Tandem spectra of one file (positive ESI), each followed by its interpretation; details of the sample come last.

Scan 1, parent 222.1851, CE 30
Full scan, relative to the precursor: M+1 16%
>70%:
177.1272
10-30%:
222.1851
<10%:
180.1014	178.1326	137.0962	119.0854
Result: The ion is C14H24NO+. Confidence 0.99. Retention 9.6 min.
Assigned peaks: m/z 222.1851 precursor; m/z 177.1272 C12H17O+ loss of C2H7N

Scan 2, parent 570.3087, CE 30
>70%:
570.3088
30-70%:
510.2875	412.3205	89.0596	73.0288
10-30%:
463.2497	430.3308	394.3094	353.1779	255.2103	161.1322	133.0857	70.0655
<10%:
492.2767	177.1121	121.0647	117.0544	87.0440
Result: Likely formula C29H47NO8S ([M+H]+, ion C29H48NO8S+). Class: Steroids and steroid derivatives. Confidence 0.91. Retention 9.7 min.
Assigned peaks: m/z 570.3088 precursor; m/z 510.2875 C27H44NO6S+ loss of C2H4O2; m/z 492.2767 C27H42NO5S+ loss of C2H6O3; m/z 463.2497 C26H39O5S+; m/z 430.3308 C27H44NO3+; m/z 412.3205 C27H42NO2+; m/z 394.3094 C27H40NO+; m/z 353.1779 C19H29O4S+; m/z 255.2103 C19H27+; m/z 161.1322 C12H17+; m/z 121.0647 C8H9O+; m/z 117.0544 C5H9O3+; m/z 87.0440 C4H7O2+; m/z 73.0288 C3H5O2+; m/z 70.0655 C4H8N+

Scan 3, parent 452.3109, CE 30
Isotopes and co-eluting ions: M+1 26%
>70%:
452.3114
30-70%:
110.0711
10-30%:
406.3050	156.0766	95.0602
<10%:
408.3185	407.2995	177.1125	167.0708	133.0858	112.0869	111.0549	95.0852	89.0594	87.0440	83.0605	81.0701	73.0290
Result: Likely formula C24H41N3O5 ([M+H]+, ion C24H42N3O5+). Class: Carboxylic acids and derivatives. Confidence 0.90. Retention 9.9 min.
Structure candidates for C24H41N3O5 [M+H]+, most likely first: O=C(O)CCCCCCCCCCCCCCCCC(=O)NC(Cc1cnc[nH]1)C(=O)O (in silico): 9%; O=C(CCCCCCCC1OC1CCCCCCCCO)NC(Cc1cnc[nH]1)C(=O)O (in silico): 5%; none of these: 86%
Assigned peaks: m/z 452.3114 precursor; m/z 406.3050 C23H40N3O3+ loss of CH2O2; m/z 156.0766 C6H10N3O2+; m/z 112.0869 C5H10N3+; m/z 110.0711 C5H8N3+; m/z 95.0602 C5H7N2+; m/z 87.0440 C4H7O2+; m/z 83.0605 C4H7N2+; m/z 73.0290 C3H5O2+

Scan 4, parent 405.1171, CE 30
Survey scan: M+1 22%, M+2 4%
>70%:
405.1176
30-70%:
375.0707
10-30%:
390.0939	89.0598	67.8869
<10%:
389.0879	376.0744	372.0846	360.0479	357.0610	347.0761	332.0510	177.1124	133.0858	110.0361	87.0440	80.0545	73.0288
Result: Likely formula C20H20O9 ([M+H]+, ion C20H21O9+). Class: Flavonoids. Confidence 0.93. Retention 10.0 min.
Assigned peaks: m/z 405.1176 precursor; m/z 390.0939 C19H18O9+•; m/z 375.0707 C18H15O9+ loss of C2H6; m/z 357.0610 C18H13O8+ loss of C2H8O; m/z 347.0761 C17H15O8+ loss of C3H6O; m/z 133.0858 C6H13O3+; m/z 89.0598 C4H9O2+; m/z 87.0440 C4H7O2+; m/z 73.0288 C3H5O2+

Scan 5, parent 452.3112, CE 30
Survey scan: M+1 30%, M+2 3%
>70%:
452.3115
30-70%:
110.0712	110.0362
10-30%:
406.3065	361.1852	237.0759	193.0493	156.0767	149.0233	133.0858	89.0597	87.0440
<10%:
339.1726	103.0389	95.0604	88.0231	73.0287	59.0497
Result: Likely formula C24H41N3O5 ([M+H]+, ion C24H42N3O5+). Confidence 0.89. Retention 10.3 min.
Structure candidates for C24H41N3O5 [M+H]+, most likely first: O=C(O)CCCCCCCCCCCCCCCCC(=O)NC(Cc1cnc[nH]1)C(=O)O (in silico): 19%; none of these: 81%
Assigned peaks: m/z 452.3115 precursor; m/z 406.3065 C23H40N3O3+ loss of CH2O2; m/z 237.0759 C12H13O5+; m/z 193.0493 C10H9O4+; m/z 156.0767 C6H10N3O2+; m/z 149.0233 C8H5O3+; m/z 110.0712 C5H8N3+; m/z 110.0362 C6H6O2+•; m/z 103.0389 C4H7O3+; m/z 95.0604 C5H7N2+; m/z 87.0440 C4H7O2+; m/z 73.0287 C3H5O2+; m/z 59.0497 C3H7O+

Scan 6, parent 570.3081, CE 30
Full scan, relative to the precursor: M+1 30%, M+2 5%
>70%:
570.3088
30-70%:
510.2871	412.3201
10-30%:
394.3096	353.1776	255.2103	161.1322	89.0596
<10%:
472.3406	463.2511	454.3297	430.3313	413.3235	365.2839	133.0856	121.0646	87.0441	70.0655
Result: Likely formula C29H47NO8S ([M+H]+, ion C29H48NO8S+). Class: Steroids and steroid derivatives. Confidence 0.93. Retention 10.5 min.
Assigned peaks: m/z 570.3088 precursor; m/z 510.2871 C27H44NO6S+ loss of C2H4O2; m/z 472.3406 C29H46NO4+ loss of H2O4S; m/z 463.2511 C26H39O5S+; m/z 454.3297 C26H46O6+•; m/z 430.3313 C27H44NO3+; m/z 412.3201 C27H42NO2+; m/z 394.3096 C27H40NO+; m/z 365.2839 C26H37O+; m/z 353.1776 C19H29O4S+; m/z 255.2103 C19H27+; m/z 161.1322 C12H17+; m/z 121.0646 C8H9O+; m/z 87.0441 C4H7O2+; m/z 70.0655 C4H8N+

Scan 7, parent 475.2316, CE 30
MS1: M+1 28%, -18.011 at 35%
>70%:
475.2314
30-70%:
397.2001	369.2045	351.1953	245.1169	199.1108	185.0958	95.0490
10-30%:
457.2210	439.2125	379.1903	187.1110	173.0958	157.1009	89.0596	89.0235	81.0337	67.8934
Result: Likely formula C26H34O8 ([M+H]+, ion C26H35O8+). Confidence 0.82. Retention 10.7 min.
Assigned peaks: m/z 475.2314 precursor; m/z 457.2210 C26H33O7+ loss of H2O; m/z 439.2125 C26H31O6+ loss of 2 H2O; m/z 397.2001 C24H29O5+ loss of C2H6O3; m/z 379.1903 C24H27O4+ loss of C2H8O4; m/z 369.2045 C23H29O4+; m/z 351.1953 C23H27O3+; m/z 245.1169 C15H17O3+; m/z 199.1108 C14H15O+; m/z 187.1110 C13H15O+; m/z 185.0958 C13H13O+; m/z 173.0958 C12H13O+; m/z 157.1009 C12H13+; m/z 95.0490 C6H7O+; m/z 89.0596 C4H9O2+; m/z 89.0235 C3H5O3+; m/z 81.0337 C5H5O+

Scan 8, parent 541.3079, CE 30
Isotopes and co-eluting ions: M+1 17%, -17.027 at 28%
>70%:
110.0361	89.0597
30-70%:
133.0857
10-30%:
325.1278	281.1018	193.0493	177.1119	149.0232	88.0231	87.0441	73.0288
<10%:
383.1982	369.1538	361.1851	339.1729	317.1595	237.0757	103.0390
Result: Ion C23H41N8O7+; neutral C23H40N8O7, RDBE 8; structure open. Retention 10.7 min.
Assigned peaks: m/z 383.1982 C11H27N8O7+; m/z 339.1729 C9H23N8O6+; m/z 325.1278 C16H21O7+; m/z 237.0757 C12H13O5+; m/z 193.0493 C10H9O4+; m/z 177.1119 C8H17O4+; m/z 149.0232 C8H5O3+; m/z 133.0857 C6H13O3+; m/z 110.0361 C6H6O2+•; m/z 103.0390 C4H7O3+; m/z 89.0597 C4H9O2+; m/z 87.0441 C4H7O2+; m/z 73.0288 C3H5O2+

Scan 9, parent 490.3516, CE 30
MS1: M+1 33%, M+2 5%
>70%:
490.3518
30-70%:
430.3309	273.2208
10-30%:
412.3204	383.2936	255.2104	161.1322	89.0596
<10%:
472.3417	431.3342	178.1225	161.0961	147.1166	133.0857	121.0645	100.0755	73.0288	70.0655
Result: The ion is C29H48NO5+. Class: Steroids and steroid derivatives. Confidence 1.00. Retention 10.9 min.
Assigned peaks: m/z 490.3518 precursor; m/z 472.3417 C29H46NO4+ loss of H2O; m/z 430.3309 C27H44NO3+ loss of C2H4O2; m/z 412.3204 C27H42NO2+ loss of C2H6O3; m/z 383.2936 C26H39O2+; m/z 273.2208 C19H29O+; m/z 255.2104 C19H27+; m/z 178.1225 C11H16NO+; m/z 161.1322 C12H17+; m/z 161.0961 C11H13O+; m/z 147.1166 C11H15+; m/z 121.0645 C8H9O+; m/z 100.0755 C5H10NO+; m/z 73.0288 C3H5O2+; m/z 70.0655 C4H8N+

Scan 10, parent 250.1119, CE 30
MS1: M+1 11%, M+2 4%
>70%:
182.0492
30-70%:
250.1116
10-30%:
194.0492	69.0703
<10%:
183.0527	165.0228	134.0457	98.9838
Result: The ion is C11H16N5S+. Confidence 1.00. Retention 10.9 min.
Assigned peaks: m/z 250.1116 precursor; m/z 194.0492 C7H8N5S+ loss of C4H8; m/z 182.0492 C6H8N5S+ loss of C5H8; m/z 134.0457 C5H4N5+; m/z 69.0703 C5H9+

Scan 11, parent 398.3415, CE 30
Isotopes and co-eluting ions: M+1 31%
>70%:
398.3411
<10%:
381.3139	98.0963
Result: The ion is C27H44NO+. Class: Steroids and steroid derivatives. Confidence 0.97. Retention 11.4 min.
Assigned peaks: m/z 398.3411 precursor; m/z 381.3139 C27H41O+ loss of NH3; m/z 98.0963 C6H12N+

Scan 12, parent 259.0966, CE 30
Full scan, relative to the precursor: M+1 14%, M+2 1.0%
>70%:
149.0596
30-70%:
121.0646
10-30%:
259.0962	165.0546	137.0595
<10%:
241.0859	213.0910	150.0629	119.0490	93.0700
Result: The ion is C15H15O4+. Class: Stilbenes. Confidence 1.00. Retention 11.4 min.
Assigned peaks: m/z 259.0962 precursor; m/z 213.0910 C14H13O2+ loss of CH2O2; m/z 165.0546 C9H9O3+ loss of C6H6O; m/z 149.0596 C9H9O2+; m/z 137.0595 C8H9O2+; m/z 121.0646 C8H9O+; m/z 119.0490 C8H7O+

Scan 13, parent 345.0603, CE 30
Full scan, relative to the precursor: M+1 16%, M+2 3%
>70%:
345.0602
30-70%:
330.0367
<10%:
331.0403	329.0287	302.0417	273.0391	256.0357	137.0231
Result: The ion is C17H13O8+. Class: Flavonoids. Confidence 0.99. Retention 11.6 min.
Assigned peaks: m/z 345.0602 precursor; m/z 330.0367 C16H10O8+•; m/z 329.0287 C16H9O8+ loss of CH4

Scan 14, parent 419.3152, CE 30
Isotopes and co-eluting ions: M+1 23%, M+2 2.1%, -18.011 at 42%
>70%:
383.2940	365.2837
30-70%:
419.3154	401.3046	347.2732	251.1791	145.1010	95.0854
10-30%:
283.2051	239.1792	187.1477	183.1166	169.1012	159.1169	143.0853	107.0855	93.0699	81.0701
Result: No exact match. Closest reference: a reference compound, CC(CCC(O)CCO)C1CCC2C3C(O)CC4CC(O)CCC4(C)C3CC(O)C12C ([M+H-H2O]+ 421.3312), shifted by -2.0157 (-H2). Ion formula C26H43O4+. Treat the relationship as a lead only. Retention 11.6 min.
Assigned peaks: m/z 419.3154 precursor; m/z 383.2940 C26H39O2+ loss of 2 H2O; m/z 365.2837 C26H37O+ loss of 3 H2O; m/z 347.2732 C26H35+ loss of H8O4; m/z 187.1477 C14H19+; m/z 183.1166 C14H15+; m/z 169.1012 C13H13+; m/z 159.1169 C12H15+; m/z 145.1010 C11H13+; m/z 143.0853 C11H11+; m/z 107.0855 C8H11+; m/z 95.0854 C7H11+; m/z 93.0699 C7H9+

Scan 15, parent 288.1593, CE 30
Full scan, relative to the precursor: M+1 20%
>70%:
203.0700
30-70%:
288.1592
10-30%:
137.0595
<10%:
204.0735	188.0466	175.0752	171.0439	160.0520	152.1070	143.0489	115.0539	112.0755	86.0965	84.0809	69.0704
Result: The ion is C17H22NO3+. Class: Phenols. Confidence 1.00. Retention 11.6 min.
Assigned peaks: m/z 288.1592 precursor; m/z 203.0700 C12H11O3+ loss of C5H11N; m/z 175.0752 C11H11O2+; m/z 171.0439 C11H7O2+; m/z 137.0595 C8H9O2+; m/z 112.0755 C6H10NO+; m/z 86.0965 C5H12N+

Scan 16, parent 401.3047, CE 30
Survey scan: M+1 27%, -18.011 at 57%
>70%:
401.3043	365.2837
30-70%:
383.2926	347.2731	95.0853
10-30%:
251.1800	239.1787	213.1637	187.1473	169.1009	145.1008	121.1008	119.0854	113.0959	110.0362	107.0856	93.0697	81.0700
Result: The ion is C26H41O3+. Class: Steroids and steroid derivatives. Confidence 1.00. Co-elutes with scan 14, which gives this ion as a fragment: possibly formed in the source. Retention 11.6 min.
Assigned peaks: m/z 401.3043 precursor; m/z 383.2926 C26H39O2+ loss of H2O; m/z 365.2837 C26H37O+ loss of 2 H2O; m/z 347.2731 C26H35+ loss of 3 H2O; m/z 239.1787 C18H23+; m/z 213.1637 C16H21+; m/z 187.1473 C14H19+; m/z 169.1009 C13H13+; m/z 145.1008 C11H13+; m/z 121.1008 C9H13+; m/z 119.0854 C9H11+; m/z 113.0959 C7H13O+; m/z 110.0362 C6H6O2+•; m/z 107.0856 C8H11+; m/z 95.0853 C7H11+; m/z 93.0697 C7H9+; m/z 81.0700 C6H9+

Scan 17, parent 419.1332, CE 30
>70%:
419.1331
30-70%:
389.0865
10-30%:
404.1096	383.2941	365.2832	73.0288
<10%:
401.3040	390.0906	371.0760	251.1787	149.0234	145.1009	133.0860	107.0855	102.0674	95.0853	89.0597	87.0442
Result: COc1ccc(-c2oc3c(OC)c(OC)c(OC)c(O)c3c(=O)c2OC)cc1OC or a close isomer (C21H22O9, [M+H]+). Confidence 0.93. Retention 11.7 min.
Structure candidates for C21H22O9 [M+H]+, most likely first: COc1ccc(-c2oc3c(OC)c(OC)c(OC)c(O)c3c(=O)c2OC)cc1OC: 28%; COc1c(O)cccc1-c1oc2c(OC)c(OC)c(OC)c(OC)c2c(=O)c1OC: 11%; Natsudaidain, COc1ccc(-c2oc3c(OC)c(OC)c(OC)c(OC)c3c(=O)c2O)cc1OC: 7%; Gardenin A, COc1cc(-c2cc(=O)c3c(O)c(OC)c(OC)c(OC)c3o2)cc(OC)c1OC: 7%; 7-Hydroxy-3,3',4',5,6,8-hexamethoxyflavone, COc1ccc(-c2oc3c(OC)c(O)c(OC)c(OC)c3c(=O)c2OC)cc1OC: 3%; none of these: 44%
Assigned peaks: m/z 419.1331 precursor; m/z 404.1096 C20H20O9+•; m/z 389.0865 C19H17O9+ loss of C2H6; m/z 371.0760 C19H15O8+ loss of C2H8O; m/z 149.0234 C8H5O3+; m/z 145.1009 C11H13+; m/z 133.0860 C6H13O3+; m/z 107.0855 C8H11+; m/z 95.0853 C7H11+; m/z 89.0597 C4H9O2+; m/z 87.0442 C4H7O2+; m/z 73.0288 C3H5O2+

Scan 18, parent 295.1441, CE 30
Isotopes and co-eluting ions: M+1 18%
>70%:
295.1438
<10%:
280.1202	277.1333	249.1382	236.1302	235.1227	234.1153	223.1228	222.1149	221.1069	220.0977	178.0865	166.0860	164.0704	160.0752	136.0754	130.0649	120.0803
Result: The ion is C18H19N2O2+. Class: Indoles and derivatives. Confidence 0.99. Retention 11.9 min.
Assigned peaks: m/z 295.1438 precursor; m/z 280.1202 C17H16N2O2+•; m/z 277.1333 C18H17N2O+ loss of H2O; m/z 249.1382 C17H17N2+ loss of CH2O2; m/z 236.1302 C16H16N2+•; m/z 235.1227 C16H15N2+ loss of C2H4O2; m/z 223.1228 C15H15N2+ loss of C3H4O2; m/z 222.1149 C15H14N2+•; m/z 221.1069 C15H13N2+ loss of C3H6O2; m/z 178.0865 C10H12NO2+; m/z 166.0860 C9H12NO2+; m/z 164.0704 C9H10NO2+; m/z 160.0752 C10H10NO+; m/z 136.0754 C8H10NO+; m/z 130.0649 C9H8N+; m/z 120.0803 C8H10N+

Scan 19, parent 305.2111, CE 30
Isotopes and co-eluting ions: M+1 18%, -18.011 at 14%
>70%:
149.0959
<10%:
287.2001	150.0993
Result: Likely formula C19H28O3 ([M+H]+, ion C19H29O3+). Confidence 0.86. Retention 12.0 min.
Assigned peaks: m/z 287.2001 C19H27O2+ loss of H2O; m/z 149.0959 C10H13O+

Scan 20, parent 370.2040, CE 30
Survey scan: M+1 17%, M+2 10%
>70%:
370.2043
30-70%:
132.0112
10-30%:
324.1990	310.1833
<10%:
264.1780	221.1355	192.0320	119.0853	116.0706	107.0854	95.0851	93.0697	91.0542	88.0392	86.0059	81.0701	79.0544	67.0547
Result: Likely formula C19H31NO4S ([M+H]+, ion C19H32NO4S+). Class: Carboxylic acids and derivatives. Confidence 0.87. Retention 12.1 min.
Assigned peaks: m/z 370.2043 precursor; m/z 324.1990 C18H30NO2S+ loss of CH2O2; m/z 310.1833 C17H28NO2S+ loss of C2H4O2; m/z 264.1780 C16H26NS+; m/z 192.0320 C6H10NO4S+; m/z 132.0112 C4H6NO2S+; m/z 119.0853 C9H11+; m/z 116.0706 C5H10NO2+; m/z 107.0854 C8H11+; m/z 95.0851 C7H11+; m/z 93.0697 C7H9+; m/z 91.0542 C7H7+; m/z 88.0392 C3H6NO2+; m/z 86.0059 C3H4NS+; m/z 81.0701 C6H9+; m/z 79.0544 C6H7+; m/z 67.0547 C5H7+

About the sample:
Acquired on: Thermo Scientific Q Exactive Plus
MassIVE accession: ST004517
